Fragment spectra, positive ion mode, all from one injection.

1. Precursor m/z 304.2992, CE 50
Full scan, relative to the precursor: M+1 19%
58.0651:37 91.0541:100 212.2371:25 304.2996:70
Benzododecinium, CCCCCCCCCCCC[N+](C)(C)Cc1ccccc1 or a close isomer (C21H38N, [M]+). Likely class: Benzene and substituted derivatives. RT = 3.7 min.
Peak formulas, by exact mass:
58.0651 C3H8N+
91.0541 C7H7+
212.2371 C14H30N+
304.2996 C21H38N+ precursor
Chance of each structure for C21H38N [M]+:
Benzododecinium, CCCCCCCCCCCC[N+](C)(C)Cc1ccccc1 (0.97)
none of these (0.03)

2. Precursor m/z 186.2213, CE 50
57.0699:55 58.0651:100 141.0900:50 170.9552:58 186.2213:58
The ion is C12H28N+. Likely class: Organonitrogen compounds. RT = 3.7 min.
Peak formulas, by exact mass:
57.0699 C4H9+
58.0651 C3H8N+
186.2213 C12H28N+ precursor

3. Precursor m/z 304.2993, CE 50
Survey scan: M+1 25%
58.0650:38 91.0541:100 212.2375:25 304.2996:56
Benzododecinium, CCCCCCCCCCCC[N+](C)(C)Cc1ccccc1 or a close isomer (C21H38N, [M]+). Likely class: Benzene and substituted derivatives. RT = 3.8 min.
Peak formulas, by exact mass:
58.0650 C3H8N+
91.0541 C7H7+
212.2375 C14H30N+
304.2996 C21H38N+ precursor
Chance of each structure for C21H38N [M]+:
Benzododecinium, CCCCCCCCCCCC[N+](C)(C)Cc1ccccc1 (0.97)
none of these (0.03)

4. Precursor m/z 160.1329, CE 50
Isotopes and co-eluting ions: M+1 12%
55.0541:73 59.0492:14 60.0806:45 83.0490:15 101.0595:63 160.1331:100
The ion is C8H18NO2+. RT = 3.8 min.
Peak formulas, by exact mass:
55.0541 C4H7+
59.0492 C3H7O+
60.0806 C3H10N+
83.0490 C5H7O+
101.0595 C5H9O2+
160.1331 C8H18NO2+ precursor

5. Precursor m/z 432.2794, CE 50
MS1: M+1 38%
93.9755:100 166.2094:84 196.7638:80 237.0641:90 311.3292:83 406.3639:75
Unassigned. RT = 3.7 min

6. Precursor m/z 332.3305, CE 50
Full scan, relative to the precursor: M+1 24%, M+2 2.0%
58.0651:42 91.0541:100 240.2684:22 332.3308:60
Benzyl-dimethyl-tetradecylammonium, CCCCCCCCCCCCCC[N+](C)(C)Cc1ccccc1 or a close isomer (C23H42N, [M]+). Likely class: Benzene and substituted derivatives. RT = 3.7 min.
Peak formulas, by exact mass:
58.0651 C3H8N+
91.0541 C7H7+
240.2684 C16H34N+
332.3308 C23H42N+ precursor
Chance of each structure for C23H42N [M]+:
Benzyl-dimethyl-tetradecylammonium, CCCCCCCCCCCCCC[N+](C)(C)Cc1ccccc1 (0.97)
none of these (0.03)

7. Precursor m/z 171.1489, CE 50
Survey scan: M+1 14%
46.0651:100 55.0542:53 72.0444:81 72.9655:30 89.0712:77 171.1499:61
Ion C9H19N2O+, likely [M+H]+ of C9H18N2O; structure open. Likely class: Organic carbonic acids and derivatives. RT = 3.6 min.
Peak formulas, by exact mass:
46.0651 C2H8N+
55.0542 C4H7+
72.0444 C3H6NO+
89.0712 C3H9N2O+
171.1499 C9H19N2O+ precursor
Chance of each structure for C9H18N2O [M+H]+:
3-Cyclohexyl-1,1-dimethylurea, CN(C)C(=O)NC1CCCCC1 (0.19)
none of these (0.81)

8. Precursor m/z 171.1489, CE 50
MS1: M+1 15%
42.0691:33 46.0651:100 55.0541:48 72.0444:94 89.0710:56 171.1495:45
Ion C9H19N2O+, likely [M+H]+ of C9H18N2O; structure open. Likely class: Organic carbonic acids and derivatives. RT = 3.8 min.
Peak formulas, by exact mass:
46.0651 C2H8N+
55.0541 C4H7+
72.0444 C3H6NO+
89.0710 C3H9N2O+
171.1495 C9H19N2O+ precursor
Chance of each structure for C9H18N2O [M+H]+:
3-Cyclohexyl-1,1-dimethylurea, CN(C)C(=O)NC1CCCCC1 (0.19)
none of these (0.81)

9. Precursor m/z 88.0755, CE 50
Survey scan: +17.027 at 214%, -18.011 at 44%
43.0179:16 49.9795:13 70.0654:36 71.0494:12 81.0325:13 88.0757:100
Ion C4H10NO+, likely [M+H]+ of C4H9NO; structure open. RT = 3.8 min.
Peak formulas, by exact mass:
43.0179 C2H3O+
70.0654 C4H8N+
71.0494 C4H7O+
88.0757 C4H10NO+ precursor
Chance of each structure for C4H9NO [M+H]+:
4-methyloxetan-2-amine, CC1CC(N)O1 (0.28)
1-amino-2-methylcyclopropan-1-ol, CC1CC1(N)O (0.12)
2-aminobut-3-en-2-ol, C=CC(C)(N)O (0.08)
2-(1-Aziridinyl)ethanol, OCCN1CC1 (0.06)
none of these (0.46)

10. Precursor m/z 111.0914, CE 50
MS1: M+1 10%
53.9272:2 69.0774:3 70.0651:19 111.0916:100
The ion is C6H11N2+. RT = 3.8 min.
Peak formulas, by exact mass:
70.0651 C4H8N+
111.0916 C6H11N2+ precursor

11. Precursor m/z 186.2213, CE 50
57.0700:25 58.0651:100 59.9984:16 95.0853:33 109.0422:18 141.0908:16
The ion is C12H28N+. Likely class: Organonitrogen compounds. RT = 3.8 min.
Peak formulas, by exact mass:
57.0700 C4H9+
58.0651 C3H8N+

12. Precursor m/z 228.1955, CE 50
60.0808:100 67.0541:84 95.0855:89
Ion C13H26NO2+, likely [M+H]+ of C13H25NO2; structure open. RT = 3.8 min.
Peak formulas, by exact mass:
60.0808 C3H10N+
67.0541 C5H7+
95.0855 C7H11+

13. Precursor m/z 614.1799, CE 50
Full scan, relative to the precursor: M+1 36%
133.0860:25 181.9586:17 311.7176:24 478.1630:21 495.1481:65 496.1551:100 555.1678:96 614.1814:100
Unassigned. RT = 3.8 min

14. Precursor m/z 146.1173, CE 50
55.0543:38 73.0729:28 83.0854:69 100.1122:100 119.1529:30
The ion is C7H16NO2+. Likely class: Carboxylic acids and derivatives. RT = 3.7 min.
Peak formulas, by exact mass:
55.0543 C4H7+
83.0854 C6H11+
100.1122 C6H14N+

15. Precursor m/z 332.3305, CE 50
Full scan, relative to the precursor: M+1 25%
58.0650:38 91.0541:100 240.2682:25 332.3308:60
Benzyl-dimethyl-tetradecylammonium, CCCCCCCCCCCCCC[N+](C)(C)Cc1ccccc1 or a close isomer (C23H42N, [M]+). Likely class: Benzene and substituted derivatives. RT = 3.8 min.
Peak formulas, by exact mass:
58.0650 C3H8N+
91.0541 C7H7+
240.2682 C16H34N+
332.3308 C23H42N+ precursor
Chance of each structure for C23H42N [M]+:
Benzyl-dimethyl-tetradecylammonium, CCCCCCCCCCCCCC[N+](C)(C)Cc1ccccc1 (0.97)
none of these (0.03)

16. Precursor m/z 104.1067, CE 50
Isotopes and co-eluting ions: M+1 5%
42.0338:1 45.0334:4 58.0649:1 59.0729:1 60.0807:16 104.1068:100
[M]+ of C5H14NO: Choline, C[N+](C)(C)CCO. Likely class: Organonitrogen compounds. RT = 3.8 min.
Peak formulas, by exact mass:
42.0338 C2H4N+
45.0334 C2H5O+
58.0649 C3H8N+ dimethyliminium
60.0807 C3H10N+ protonated trimethylamine
104.1068 C5H14NO+ precursor
Chance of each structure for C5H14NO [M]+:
Choline, C[N+](C)(C)CCO (0.94)
none of these (0.06)

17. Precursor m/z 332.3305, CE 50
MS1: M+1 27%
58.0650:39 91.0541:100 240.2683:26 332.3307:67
Benzyl-dimethyl-tetradecylammonium, CCCCCCCCCCCCCC[N+](C)(C)Cc1ccccc1 or a close isomer (C23H42N, [M]+). Likely class: Benzene and substituted derivatives. RT = 3.7 min.
Peak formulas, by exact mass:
58.0650 C3H8N+
91.0541 C7H7+
240.2683 C16H34N+
332.3307 C23H42N+ precursor
Chance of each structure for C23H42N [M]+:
Benzyl-dimethyl-tetradecylammonium, CCCCCCCCCCCCCC[N+](C)(C)Cc1ccccc1 (0.97)
none of these (0.03)

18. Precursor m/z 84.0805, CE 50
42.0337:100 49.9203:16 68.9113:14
The ion is C5H10N+. May be an in-source fragment. RT = 3.7 min.
Peak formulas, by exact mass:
42.0337 C2H4N+

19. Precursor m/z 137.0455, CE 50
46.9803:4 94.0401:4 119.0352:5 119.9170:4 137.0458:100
Ion C5H5N4O+, likely [M+H]+ of C5H4N4O; structure open. RT = 3.8 min.
Peak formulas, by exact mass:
94.0401 C4H4N3+
119.0352 C5H3N4+
137.0458 C5H5N4O+ precursor
Chance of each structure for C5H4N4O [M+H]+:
2-Hydroxypurine, O=c1ncc2[nH]cnc2[nH]1 (0.30)
Hypoxanthine, Oc1ncnc2nc[nH]c12 (0.10)
7-hydroxypurine, On1cnc2ncncc21 (0.07)
none of these (0.53)

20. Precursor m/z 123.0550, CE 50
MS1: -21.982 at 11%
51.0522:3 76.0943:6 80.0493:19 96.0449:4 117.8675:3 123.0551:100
Ion C6H7N2O+, likely [M+H]+ of C6H6N2O; structure open. RT = 3.7 min.
Peak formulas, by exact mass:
80.0493 C5H6N+
96.0449 C5H6NO+
123.0551 C6H7N2O+ precursor
Chance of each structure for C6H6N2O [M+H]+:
Nicotinamide, NC(=O)c1cccnc1 (0.30)
Isonicotinamide, NC(=O)c1ccncc1 (0.30)
none of these (0.40)

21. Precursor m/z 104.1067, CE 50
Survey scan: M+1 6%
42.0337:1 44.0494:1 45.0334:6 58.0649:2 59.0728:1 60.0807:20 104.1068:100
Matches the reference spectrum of Choline. Formula C5H14NO, ion [M]+, structure C[N+](C)(C)CCO. Belongs to Organic nitrogen compounds > Organonitrogen compounds. RT = 3.7 min.
Peak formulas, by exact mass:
44.0494 C2H6N+
45.0334 C2H5O+
58.0649 C3H8N+ dimethyliminium
60.0807 C3H10N+ protonated trimethylamine
104.1068 C5H14NO+ precursor

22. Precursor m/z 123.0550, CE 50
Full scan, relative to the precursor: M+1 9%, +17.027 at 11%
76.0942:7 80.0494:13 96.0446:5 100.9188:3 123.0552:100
Ion C6H7N2O+, likely [M+H]+ of C6H6N2O; structure open. RT = 3.7 min.
Peak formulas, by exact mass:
80.0494 C5H6N+
96.0446 C5H6NO+
123.0552 C6H7N2O+ precursor
Chance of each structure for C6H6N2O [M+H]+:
Nicotinamide, NC(=O)c1cccnc1 (0.30)
Isonicotinamide, NC(=O)c1ccncc1 (0.30)
none of these (0.40)

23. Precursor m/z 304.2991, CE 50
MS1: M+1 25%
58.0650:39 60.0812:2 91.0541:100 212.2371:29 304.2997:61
Benzododecinium, CCCCCCCCCCCC[N+](C)(C)Cc1ccccc1 or a close isomer (C21H38N, [M]+). Likely class: Benzene and substituted derivatives. RT = 3.7 min.
Peak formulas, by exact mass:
58.0650 C3H8N+
91.0541 C7H7+
212.2371 C14H30N+
304.2997 C21H38N+ precursor
Chance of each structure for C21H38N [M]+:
Benzododecinium, CCCCCCCCCCCC[N+](C)(C)Cc1ccccc1 (0.97)
none of these (0.03)

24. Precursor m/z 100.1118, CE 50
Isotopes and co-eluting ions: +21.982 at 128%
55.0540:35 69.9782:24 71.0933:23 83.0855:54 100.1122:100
The ion is C6H14N+. May be an in-source fragment. RT = 3.8 min.
Peak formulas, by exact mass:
55.0540 C4H7+
83.0855 C6H11+
100.1122 C6H14N+ precursor

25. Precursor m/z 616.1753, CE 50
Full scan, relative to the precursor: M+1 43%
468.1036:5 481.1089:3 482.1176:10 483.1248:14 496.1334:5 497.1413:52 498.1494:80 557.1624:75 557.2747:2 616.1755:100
Unassigned. RT = 3.7 min

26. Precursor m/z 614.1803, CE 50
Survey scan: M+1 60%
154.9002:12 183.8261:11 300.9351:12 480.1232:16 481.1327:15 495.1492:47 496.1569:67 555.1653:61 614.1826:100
No confident match or formula. RT = 3.6 min

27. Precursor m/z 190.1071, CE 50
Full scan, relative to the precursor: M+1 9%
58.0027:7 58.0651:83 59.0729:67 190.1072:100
The ion is C8H16NO4+. RT = 3.6 min.
Peak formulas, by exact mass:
58.0651 C3H8N+
190.1072 C8H16NO4+ precursor

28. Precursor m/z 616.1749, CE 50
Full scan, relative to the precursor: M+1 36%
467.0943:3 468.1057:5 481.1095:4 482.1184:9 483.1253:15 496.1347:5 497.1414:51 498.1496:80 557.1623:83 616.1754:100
Unassigned. RT = 3.6 min

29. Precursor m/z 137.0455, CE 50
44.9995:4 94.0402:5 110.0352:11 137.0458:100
Ion C5H5N4O+, likely [M+H]+ of C5H4N4O; structure open. RT = 3.8 min.
Peak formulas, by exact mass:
94.0402 C4H4N3+
110.0352 C4H4N3O+
137.0458 C5H5N4O+ precursor
Chance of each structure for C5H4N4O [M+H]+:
Allopurinol, Oc1ncnc2n[nH]cc12 (0.37)
1,8-dihydropurin-6-one, O=c1[nH]cnc2c1=NCN=2 (0.11)
Hypoxanthine, Oc1ncnc2nc[nH]c12 (0.05)
none of these (0.47)

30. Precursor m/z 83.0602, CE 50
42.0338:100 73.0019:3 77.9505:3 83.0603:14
The ion is C4H7N2+. RT = 3.6 min.
Peak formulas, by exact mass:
42.0338 C2H4N+
83.0603 C4H7N2+ precursor

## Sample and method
Source: Homo sapiens (uninfected)
Instrument: Thermo Orbitrap Exploris 240
Material: red blood cells
Time: 12 h
Health: uninfected
Treatment: vehicle (DMSO)
Run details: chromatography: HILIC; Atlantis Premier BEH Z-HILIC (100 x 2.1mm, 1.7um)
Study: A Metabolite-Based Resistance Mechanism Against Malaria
